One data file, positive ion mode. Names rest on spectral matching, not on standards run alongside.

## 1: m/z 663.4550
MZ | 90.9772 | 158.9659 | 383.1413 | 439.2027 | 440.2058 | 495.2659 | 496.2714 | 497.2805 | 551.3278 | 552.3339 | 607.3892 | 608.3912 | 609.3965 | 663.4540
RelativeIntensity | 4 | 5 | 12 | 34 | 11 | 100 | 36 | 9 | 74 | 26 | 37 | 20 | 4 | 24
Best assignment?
Peaks explained: 607.3892 C38H56O4P+, 551.3278 C34H48O4P+, 495.2659 C30H40O4P+, 439.2027 C26H32O4P+, 383.1413 C22H24O4P+. Putatively Tris(2,4-di-tert-butylphenyl)phosphate (C42H63O4P, [M+H]+): c1(C(C)(C)C)cc(C(C)(C)C)ccc1OP(=O)(Oc1ccc(C(C)(C)C)cc1C(C)(C)C)Oc1ccc(C(C)(C)C)cc1C(C)(C)C. Belongs to Organic acids and derivatives > Organic phosphoric acids and derivatives. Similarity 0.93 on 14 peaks. It comes off at 679 s.

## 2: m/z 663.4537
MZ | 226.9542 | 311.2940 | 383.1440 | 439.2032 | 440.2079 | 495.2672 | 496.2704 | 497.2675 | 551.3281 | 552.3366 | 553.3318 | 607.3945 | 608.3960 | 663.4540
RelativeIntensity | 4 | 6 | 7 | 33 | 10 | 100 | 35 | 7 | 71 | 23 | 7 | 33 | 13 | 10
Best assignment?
Fragment formulas: 551.3281 C34H48O4P+, 495.2672 C30H40O4P+, 439.2032 C26H32O4P+. [M+H]+ of Tris(2,4-di-tert-butylphenyl)phosphate (C42H63O4P); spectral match. CC(C)(C)c1ccc(OP(=O)(Oc2ccc(C(C)(C)C)cc2C(C)(C)C)Oc2ccc(C(C)(C)C)cc2C(C)(C)C)c(C(C)(C)C)c1. Class: Organic phosphoric acids and derivatives. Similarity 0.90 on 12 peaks. It comes off at 681 s.

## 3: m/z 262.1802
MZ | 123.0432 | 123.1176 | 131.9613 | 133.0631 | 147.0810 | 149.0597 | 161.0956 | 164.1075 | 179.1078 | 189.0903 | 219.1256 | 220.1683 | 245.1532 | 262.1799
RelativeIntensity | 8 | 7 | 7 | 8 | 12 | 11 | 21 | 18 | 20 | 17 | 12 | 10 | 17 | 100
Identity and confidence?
Assigned ions: 245.1532 C16H21O2+, 189.0903 C12H13O2+, 164.1075 C10H14NO+, 161.0956 C11H13O+, 149.0597 C9H9O2+, 147.0810 C10H11O+. Ion formula C16H24NO2+; adduct and structure open. Confidence 0.99. It comes off at 727 s.

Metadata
Mass spectrometer: maXis
Sample metadata: method: C18 positive ESI maXis; run type: blank
Title: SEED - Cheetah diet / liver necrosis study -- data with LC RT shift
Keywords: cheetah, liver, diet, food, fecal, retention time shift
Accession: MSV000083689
